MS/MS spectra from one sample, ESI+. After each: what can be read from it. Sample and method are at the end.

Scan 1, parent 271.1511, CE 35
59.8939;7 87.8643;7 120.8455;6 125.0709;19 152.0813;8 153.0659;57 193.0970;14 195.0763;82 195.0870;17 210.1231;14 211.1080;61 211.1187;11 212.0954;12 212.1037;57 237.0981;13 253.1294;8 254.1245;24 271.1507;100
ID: C10H19N6O3+; most likely C10H18N6O3 as [M+H]+. No structure assigned. Class: Carboxylic acids and derivatives. (p = 0.96). Eluted at 16.6 min.
Annotated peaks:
- m/z 125.0709 C6H9N2O+
- m/z 153.0659 C7H9N2O2+
- m/z 210.1231 C8H14N6O+•
- m/z 211.1187 C9H15N4O2+
- m/z 212.1037 C9H14N3O3+
- m/z 254.1245 C10H16N5O3+
- m/z 271.1507 precursor

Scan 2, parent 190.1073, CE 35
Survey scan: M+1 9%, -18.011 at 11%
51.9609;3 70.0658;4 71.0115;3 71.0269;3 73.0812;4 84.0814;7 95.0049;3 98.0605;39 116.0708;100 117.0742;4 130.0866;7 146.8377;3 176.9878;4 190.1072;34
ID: Ion formula C8H16NO4+; adduct and structure open. Class: Carboxylic acids and derivatives. (p = 1.00). Eluted at 16.6 min.
Annotated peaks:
- m/z 84.0814 C5H10N+
- m/z 98.0605 C5H8NO+
- m/z 116.0708 C5H10NO2+
- m/z 130.0866 C6H12NO2+
- m/z 190.1072 precursor

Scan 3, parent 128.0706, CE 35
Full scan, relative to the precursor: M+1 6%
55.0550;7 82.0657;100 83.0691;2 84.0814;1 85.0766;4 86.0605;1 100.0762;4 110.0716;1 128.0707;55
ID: Ion formula C6H10NO2+; adduct and structure open. (p = 1.00). Eluted at 16.5 min.
Annotated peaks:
- m/z 55.0550 C4H7+
- m/z 82.0657 C5H8N+
- m/z 128.0707 precursor

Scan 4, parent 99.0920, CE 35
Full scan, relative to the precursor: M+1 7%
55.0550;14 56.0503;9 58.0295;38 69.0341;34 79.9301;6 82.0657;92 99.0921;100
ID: Ion formula C5H11N2+; adduct and structure open. Class: Organonitrogen compounds. (p = 1.00). Eluted at 16.5 min.
Annotated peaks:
- m/z 55.0550 C4H7+
- m/z 56.0503 C3H6N+
- m/z 82.0657 C5H8N+
- m/z 99.0921 precursor
Structure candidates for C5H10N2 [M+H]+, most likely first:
- 5-aminopentanenitrile, N#CCCCCN 44%
- none of these 56%

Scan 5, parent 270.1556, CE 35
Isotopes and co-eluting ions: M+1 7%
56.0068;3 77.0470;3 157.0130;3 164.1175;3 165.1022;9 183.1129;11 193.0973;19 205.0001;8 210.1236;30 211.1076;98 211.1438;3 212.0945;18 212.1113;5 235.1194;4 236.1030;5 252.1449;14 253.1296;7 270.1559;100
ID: C11H20N5O3+; most likely C11H19N5O3 as [M+H]+. No structure assigned. (p = 0.94). Eluted at 16.5 min.
Annotated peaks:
- m/z 165.1022 C9H13N2O+
- m/z 183.1129 C9H15N2O2+
- m/z 193.0973 C10H13N2O2+
- m/z 210.1236 C10H16N3O2+
- m/z 211.1076 C10H15N2O3+
- m/z 235.1194 C11H15N4O2+
- m/z 253.1296 C11H17N4O3+
- m/z 270.1559 precursor

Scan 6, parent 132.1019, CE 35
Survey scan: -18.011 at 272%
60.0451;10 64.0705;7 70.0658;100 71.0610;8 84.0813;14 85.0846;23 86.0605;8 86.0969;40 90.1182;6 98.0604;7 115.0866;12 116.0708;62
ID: Ion formula C6H14NO2+; adduct and structure open. Class: Carboxylic acids and derivatives. Possibly formed in the source. (p = 1.00). Eluted at 16.5 min.
Annotated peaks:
- m/z 60.0451 C2H6NO+
- m/z 70.0658 C4H8N+
- m/z 84.0813 C5H10N+
- m/z 86.0605 C4H8NO+
- m/z 86.0969 C5H12N+
- m/z 98.0604 C5H8NO+
- m/z 116.0708 C5H10NO2+

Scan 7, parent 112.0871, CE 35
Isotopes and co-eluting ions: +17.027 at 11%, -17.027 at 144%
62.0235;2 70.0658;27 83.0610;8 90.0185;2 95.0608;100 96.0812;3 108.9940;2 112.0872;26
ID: C5H10N3+; most likely C5H9N3 as [M+H]+. No structure assigned. (p = 0.99). Eluted at 16.7 min.
Annotated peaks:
- m/z 70.0658 C4H8N+
- m/z 83.0610 C4H7N2+
- m/z 95.0608 C5H7N2+
- m/z 112.0872 precursor
Structure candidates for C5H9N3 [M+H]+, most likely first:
- Histamine, NCCc1c[nH]cn1 43%
- none of these 57%

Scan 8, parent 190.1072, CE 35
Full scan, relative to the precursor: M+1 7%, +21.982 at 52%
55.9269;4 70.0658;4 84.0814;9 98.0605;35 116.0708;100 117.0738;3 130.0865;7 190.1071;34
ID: Ion formula C8H16NO4+; adduct and structure open. Class: Carboxylic acids and derivatives. (p = 1.00). Eluted at 16.4 min.
Annotated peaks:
- m/z 84.0814 C5H10N+
- m/z 98.0605 C5H8NO+
- m/z 116.0708 C5H10NO2+
- m/z 130.0865 C6H12NO2+
- m/z 190.1071 precursor

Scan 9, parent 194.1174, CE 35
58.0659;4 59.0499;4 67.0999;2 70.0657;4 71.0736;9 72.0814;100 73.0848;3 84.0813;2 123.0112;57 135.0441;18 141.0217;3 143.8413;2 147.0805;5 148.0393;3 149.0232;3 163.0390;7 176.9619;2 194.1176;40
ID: Ion formula C11H16NO2+; adduct and structure open. (p = 1.00). Eluted at 16.5 min.
Annotated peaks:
- m/z 59.0499 C3H7O+
- m/z 72.0814 C4H10N+
- m/z 135.0441 C8H7O2+
- m/z 147.0805 C10H11O+
- m/z 194.1176 precursor

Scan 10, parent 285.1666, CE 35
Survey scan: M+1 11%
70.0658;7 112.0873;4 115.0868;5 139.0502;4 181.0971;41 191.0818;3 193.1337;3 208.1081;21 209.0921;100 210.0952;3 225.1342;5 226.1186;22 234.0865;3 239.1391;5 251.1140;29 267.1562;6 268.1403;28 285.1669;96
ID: C11H21N6O3+; most likely C11H20N6O3 as [M+H]+. No structure assigned. (p = 0.78). Eluted at 16.6 min.
Annotated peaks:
- m/z 70.0658 C4H8N+
- m/z 115.0868 C5H11N2O+
- m/z 181.0971 C9H13N2O2+
- m/z 208.1081 C10H14N3O2+
- m/z 225.1342 C10H17N4O2+
- m/z 226.1186 C10H16N3O3+
- m/z 267.1562 C11H19N6O2+
- m/z 268.1403 C11H18N5O3+
- m/z 285.1669 precursor

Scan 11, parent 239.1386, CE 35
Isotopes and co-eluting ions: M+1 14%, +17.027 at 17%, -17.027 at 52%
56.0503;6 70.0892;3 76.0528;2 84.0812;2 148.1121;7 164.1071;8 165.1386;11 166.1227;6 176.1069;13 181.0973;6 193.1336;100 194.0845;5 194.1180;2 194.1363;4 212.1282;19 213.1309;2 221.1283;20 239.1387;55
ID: Ion formula C12H19N2O3+; adduct and structure open. Class: Carboxylic acids and derivatives. (p = 0.98). Eluted at 16.5 min.
Annotated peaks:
- m/z 56.0503 C3H6N+
- m/z 148.1121 C10H14N+
- m/z 164.1071 C10H14NO+
- m/z 165.1386 C10H17N2+
- m/z 166.1227 C10H16NO+
- m/z 176.1069 C11H14NO+
- m/z 181.0973 C9H13N2O2+
- m/z 193.1336 C11H17N2O+
- m/z 212.1282 C11H18NO3+
- m/z 221.1283 C12H17N2O2+
- m/z 239.1387 precursor
Structure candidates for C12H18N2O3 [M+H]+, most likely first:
- O=C(O)C1C2CNCC(C2)C2CCCC(=O)N21 4%
- 2-amino-6-(2-formyl-5-methylpyrrol-1-yl)hexanoic acid, Cc1ccc(C=O)n1CCCCC(N)C(=O)O (in silico) 4%
- O=C(O)C1CC2(CN1)CC1(CCCC1)NC2=O 3%
- none of these 89%

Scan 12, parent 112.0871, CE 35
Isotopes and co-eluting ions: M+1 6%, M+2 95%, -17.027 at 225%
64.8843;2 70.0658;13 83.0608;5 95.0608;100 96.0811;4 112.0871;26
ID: C5H10N3+; most likely C5H9N3 as [M+H]+. No structure assigned. (p = 0.99). Eluted at 16.5 min.
Annotated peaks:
- m/z 70.0658 C4H8N+
- m/z 83.0608 C4H7N2+
- m/z 95.0608 C5H7N2+
- m/z 112.0871 precursor
Structure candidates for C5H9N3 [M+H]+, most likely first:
- Histamine, NCCc1c[nH]cn1 43%
- none of these 57%

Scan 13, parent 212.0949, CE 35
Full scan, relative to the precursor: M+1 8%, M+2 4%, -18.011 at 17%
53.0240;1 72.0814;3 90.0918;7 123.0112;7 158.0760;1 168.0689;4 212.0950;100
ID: Ion formula C7H18NO4S+; adduct and structure open. (p = 1.00). Eluted at 16.6 min.
Annotated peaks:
- m/z 72.0814 C4H10N+
- m/z 90.0918 C4H12NO+
- m/z 123.0112 C3H7O3S+
- m/z 168.0689 C5H14NO3S+
- m/z 212.0950 precursor

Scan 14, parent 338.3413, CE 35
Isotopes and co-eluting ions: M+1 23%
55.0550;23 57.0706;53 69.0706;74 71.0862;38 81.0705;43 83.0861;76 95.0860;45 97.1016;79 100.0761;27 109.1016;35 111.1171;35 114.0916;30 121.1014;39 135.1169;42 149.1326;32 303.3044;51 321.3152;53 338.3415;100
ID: Ion formula C22H44NO+; adduct and structure open. Class: Fatty Acyls. (p = 1.00). Eluted at 16.5 min.
Annotated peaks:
- m/z 55.0550 C4H7+
- m/z 57.0706 C4H9+
- m/z 69.0706 C5H9+
- m/z 71.0862 C5H11+
- m/z 81.0705 C6H9+
- m/z 83.0861 C6H11+
- m/z 95.0860 C7H11+
- m/z 97.1016 C7H13+
- m/z 100.0761 C5H10NO+
- m/z 109.1016 C8H13+
- m/z 111.1171 C8H15+
- m/z 114.0916 C6H12NO+
- m/z 121.1014 C9H13+
- m/z 135.1169 C10H15+
- m/z 149.1326 C11H17+
- m/z 321.3152 C22H41O+
- m/z 338.3415 precursor

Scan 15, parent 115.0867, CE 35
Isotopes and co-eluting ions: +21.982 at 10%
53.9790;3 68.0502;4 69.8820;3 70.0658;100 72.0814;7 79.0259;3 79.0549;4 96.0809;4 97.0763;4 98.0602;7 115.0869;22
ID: C5H11N2O+; most likely C5H10N2O as [M+H]+. No structure assigned. Class: Carboxylic acids and derivatives. (p = 0.87). Eluted at 16.6 min.
Annotated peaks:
- m/z 68.0502 C4H6N+
- m/z 70.0658 C4H8N+
- m/z 72.0814 C4H10N+
- m/z 98.0602 C5H8NO+
- m/z 115.0869 precursor
Structure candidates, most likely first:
- 3-aminopiperidin-2-one, NC1CCCNC1=O as [M+H]+ 20%
- prolinamide, NC(=O)C1CCCN1 as [M+H]+ 6%
- Ornithine, NCCCC(N)C(=O)O as [M+H-H2O]+ 5%
- none of these 69%

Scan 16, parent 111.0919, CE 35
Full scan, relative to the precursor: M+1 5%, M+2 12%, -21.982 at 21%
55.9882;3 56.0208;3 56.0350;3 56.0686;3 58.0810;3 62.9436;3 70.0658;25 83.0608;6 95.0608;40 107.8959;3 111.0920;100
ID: Ion formula C6H11N2+; adduct and structure open. (p = 0.99). Eluted at 16.6 min.
Annotated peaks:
- m/z 70.0658 C4H8N+
- m/z 83.0608 C4H7N2+
- m/z 95.0608 C5H7N2+
- m/z 111.0920 precursor

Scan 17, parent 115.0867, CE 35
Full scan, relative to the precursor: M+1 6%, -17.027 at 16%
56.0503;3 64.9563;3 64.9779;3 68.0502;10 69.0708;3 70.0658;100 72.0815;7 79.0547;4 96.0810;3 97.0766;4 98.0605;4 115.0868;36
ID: Ion formula C5H11N2O+; adduct and structure open. (p = 0.99). Eluted at 16.5 min.
Annotated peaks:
- m/z 68.0502 C4H6N+
- m/z 70.0658 C4H8N+
- m/z 72.0815 C4H10N+
- m/z 97.0766 C5H9N2+
- m/z 115.0868 precursor
Structure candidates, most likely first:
- 3-aminopiperidin-2-one, NC1CCCNC1=O as [M+H]+ 19%
- Ornithine, NCCCC(N)C(=O)O as [M+H-H2O]+ 5%
- prolinamide, NC(=O)C1CCCN1 as [M+H]+ 3%
- none of these 73%

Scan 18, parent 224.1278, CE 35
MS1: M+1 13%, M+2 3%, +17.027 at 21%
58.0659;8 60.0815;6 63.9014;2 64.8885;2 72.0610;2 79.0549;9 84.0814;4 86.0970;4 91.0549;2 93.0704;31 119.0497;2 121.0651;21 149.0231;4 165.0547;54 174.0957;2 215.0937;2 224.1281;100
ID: Ion formula C12H18NO3+; adduct and structure open. (p = 1.00). Eluted at 16.4 min.
Annotated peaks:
- m/z 58.0659 C3H8N+
- m/z 60.0815 C3H10N+
- m/z 79.0549 C6H7+
- m/z 84.0814 C5H10N+
- m/z 86.0970 C5H12N+
- m/z 91.0549 C7H7+
- m/z 93.0704 C7H9+
- m/z 119.0497 C8H7O+
- m/z 121.0651 C8H9O+
- m/z 165.0547 C9H9O3+
- m/z 224.1281 precursor

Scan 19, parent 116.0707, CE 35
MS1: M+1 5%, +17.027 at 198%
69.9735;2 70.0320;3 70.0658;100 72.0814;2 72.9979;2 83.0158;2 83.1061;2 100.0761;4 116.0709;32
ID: Ion formula C5H10NO2+; adduct and structure open. Class: Carboxylic acids and derivatives. Possibly formed in the source. (p = 1.00). Eluted at 16.6 min.
Annotated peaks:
- m/z 70.0658 C4H8N+
- m/z 116.0709 precursor

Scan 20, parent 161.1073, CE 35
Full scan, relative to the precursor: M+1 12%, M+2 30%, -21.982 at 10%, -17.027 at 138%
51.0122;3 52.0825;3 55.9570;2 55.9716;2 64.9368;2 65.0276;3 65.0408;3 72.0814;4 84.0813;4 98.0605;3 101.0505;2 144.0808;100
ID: Ion formula C10H13N2+; adduct and structure open. This ion alone may not settle the call. (p = 0.97). Eluted at 16.5 min.
Annotated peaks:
- m/z 72.0814 C4H10N+
- m/z 144.0808 C10H10N+

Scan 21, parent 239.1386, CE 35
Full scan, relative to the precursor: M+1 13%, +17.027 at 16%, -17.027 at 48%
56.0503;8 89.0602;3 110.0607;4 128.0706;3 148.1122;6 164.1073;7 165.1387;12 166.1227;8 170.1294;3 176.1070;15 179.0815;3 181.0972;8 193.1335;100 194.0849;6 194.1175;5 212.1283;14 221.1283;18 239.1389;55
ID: Ion formula C12H19N2O3+; adduct and structure open. Class: Carboxylic acids and derivatives. (p = 0.98). Eluted at 16.7 min.
Annotated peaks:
- m/z 56.0503 C3H6N+
- m/z 148.1122 C10H14N+
- m/z 164.1073 C10H14NO+
- m/z 165.1387 C10H17N2+
- m/z 166.1227 C10H16NO+
- m/z 176.1070 C11H14NO+
- m/z 181.0972 C9H13N2O2+
- m/z 193.1335 C11H17N2O+
- m/z 194.1175 C11H16NO2+
- m/z 212.1283 C11H18NO3+
- m/z 221.1283 C12H17N2O2+
- m/z 239.1389 precursor

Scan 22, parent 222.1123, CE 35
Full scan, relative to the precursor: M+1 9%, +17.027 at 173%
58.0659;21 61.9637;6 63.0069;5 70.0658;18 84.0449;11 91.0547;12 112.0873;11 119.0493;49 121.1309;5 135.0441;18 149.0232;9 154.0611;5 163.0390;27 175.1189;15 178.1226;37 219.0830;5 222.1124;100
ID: Ion formula C12H16NO3+; adduct and structure open. (p = 0.99). Eluted at 16.5 min.
Annotated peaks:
- m/z 58.0659 C3H8N+
- m/z 63.0069 CH3O3+
- m/z 70.0658 C4H8N+
- m/z 84.0449 C4H6NO+
- m/z 91.0547 C7H7+
- m/z 119.0493 C8H7O+
- m/z 135.0441 C8H7O2+
- m/z 149.0232 C8H5O3+
- m/z 163.0390 C9H7O3+
- m/z 178.1226 C11H16NO+
- m/z 222.1124 precursor

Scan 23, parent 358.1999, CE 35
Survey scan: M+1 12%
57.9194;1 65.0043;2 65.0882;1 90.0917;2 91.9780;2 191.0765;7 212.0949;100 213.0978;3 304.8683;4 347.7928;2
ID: No annotation. Eluted at 16.5 min.

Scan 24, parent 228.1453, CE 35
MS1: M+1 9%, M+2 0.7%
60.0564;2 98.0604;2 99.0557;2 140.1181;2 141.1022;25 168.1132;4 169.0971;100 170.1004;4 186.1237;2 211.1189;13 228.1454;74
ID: C9H18N5O2+; most likely C9H17N5O2 as [M+H]+. No structure assigned. Class: Carboxylic acids and derivatives. (p = 0.99). Eluted at 16.5 min.
Annotated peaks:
- m/z 141.1022 C7H13N2O+
- m/z 168.1132 C8H14N3O+
- m/z 169.0971 C8H13N2O2+
- m/z 211.1189 C9H15N4O2+
- m/z 228.1454 precursor
Structure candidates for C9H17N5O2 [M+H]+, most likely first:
- CC1NC(=O)C(CCCNC(=N)N)NC1=O (in silico) 15%
- CCN1C(=O)NC(=O)C1CCCN=C(N)N 3%
- none of these 82%

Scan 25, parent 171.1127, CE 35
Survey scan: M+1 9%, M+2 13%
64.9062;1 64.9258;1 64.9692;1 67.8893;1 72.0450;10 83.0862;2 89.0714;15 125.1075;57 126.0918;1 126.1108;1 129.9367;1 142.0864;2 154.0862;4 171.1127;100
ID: C8H15N2O2+; most likely C8H14N2O2 as [M+H]+. No structure assigned. (p = 0.85). Eluted at 16.6 min.
Annotated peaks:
- m/z 72.0450 C3H6NO+
- m/z 83.0862 C6H11+
- m/z 89.0714 C3H9N2O+
- m/z 125.1075 C7H13N2+
- m/z 154.0862 C8H12NO2+
- m/z 171.1127 precursor

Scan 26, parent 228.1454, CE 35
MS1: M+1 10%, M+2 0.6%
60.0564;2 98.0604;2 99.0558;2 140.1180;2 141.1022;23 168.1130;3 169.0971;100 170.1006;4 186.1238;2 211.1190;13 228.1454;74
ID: C9H18N5O2+; most likely C9H17N5O2 as [M+H]+. No structure assigned. (p = 0.99). Eluted at 16.6 min.
Annotated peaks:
- m/z 141.1022 C7H13N2O+
- m/z 169.0971 C8H13N2O2+
- m/z 211.1190 C9H15N4O2+
- m/z 228.1454 precursor
Structure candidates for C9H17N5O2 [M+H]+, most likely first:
- CC1NC(=O)C(CCCNC(=N)N)NC1=O (in silico) 15%
- CCN1C(=O)NC(=O)C1CCCN=C(N)N 3%
- none of these 82%

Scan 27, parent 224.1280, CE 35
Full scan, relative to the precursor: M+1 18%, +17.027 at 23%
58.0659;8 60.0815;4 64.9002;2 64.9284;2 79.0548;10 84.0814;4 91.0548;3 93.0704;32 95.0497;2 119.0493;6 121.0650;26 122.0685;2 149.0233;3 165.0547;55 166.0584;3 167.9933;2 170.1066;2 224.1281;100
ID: Ion formula C12H18NO3+; adduct and structure open. (p = 1.00). Eluted at 16.6 min.
Annotated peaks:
- m/z 58.0659 C3H8N+
- m/z 60.0815 C3H10N+
- m/z 79.0548 C6H7+
- m/z 84.0814 C5H10N+
- m/z 91.0548 C7H7+
- m/z 93.0704 C7H9+
- m/z 119.0493 C8H7O+
- m/z 121.0650 C8H9O+
- m/z 165.0547 C9H9O3+
- m/z 224.1281 precursor
Structure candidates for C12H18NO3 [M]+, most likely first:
- tyrosine betaine, C[N+](C)(C)C(Cc1ccc(O)cc1)C(=O)O 10%
- C[N+](C)(C)CC(OC(=O)O)c1ccccc1 (in silico) 5%
- none of these 85%

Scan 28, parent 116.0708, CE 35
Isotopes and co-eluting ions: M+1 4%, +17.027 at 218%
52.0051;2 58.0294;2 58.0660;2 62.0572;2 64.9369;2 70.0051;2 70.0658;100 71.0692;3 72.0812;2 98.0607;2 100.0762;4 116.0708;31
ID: Ion formula C5H10NO2+; adduct and structure open. Class: Carboxylic acids and derivatives. Possibly formed in the source. (p = 1.00). Eluted at 16.4 min.
Annotated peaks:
- m/z 70.0658 C4H8N+
- m/z 116.0708 precursor

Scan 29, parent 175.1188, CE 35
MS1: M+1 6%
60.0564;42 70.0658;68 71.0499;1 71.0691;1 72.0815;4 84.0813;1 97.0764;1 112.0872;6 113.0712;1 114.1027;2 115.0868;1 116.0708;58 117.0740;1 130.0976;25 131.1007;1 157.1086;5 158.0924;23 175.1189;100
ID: Level 2: Arginine | C6H14N4O2 | [M+H]+ | N=C(N)NCCCC(N)C(=O)O. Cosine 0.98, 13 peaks. Eluted at 16.4 min.
Annotated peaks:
- m/z 70.0658 C4H8N+
- m/z 71.0499 C4H7O+
- m/z 72.0815 C4H10N+
- m/z 97.0764 C5H9N2+
- m/z 112.0872 C5H10N3+
- m/z 113.0712 C5H9N2O+
- m/z 114.1027 C5H12N3+
- m/z 115.0868 C5H11N2O+
- m/z 116.0708 C5H10NO2+ (*CCCC(N)C(=O)O)
- m/z 130.0976 C5H12N3O+
- m/z 157.1086 C6H13N4O+
- m/z 158.0924 C6H12N3O2+
- m/z 175.1189 precursor

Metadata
Organism or sample type: Bacteroides thetaiotaomicron
Instrument: Thermo Q-Exactive HF
Study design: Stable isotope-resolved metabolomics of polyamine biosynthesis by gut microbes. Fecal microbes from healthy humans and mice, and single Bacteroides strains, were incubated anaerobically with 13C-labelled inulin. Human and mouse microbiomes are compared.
Time: 24 h
Strain: ATCC 29148
Method: HILIC-HRMS
Treatment: 13C-labelled inulin tracer
Material: microbial cells
Study: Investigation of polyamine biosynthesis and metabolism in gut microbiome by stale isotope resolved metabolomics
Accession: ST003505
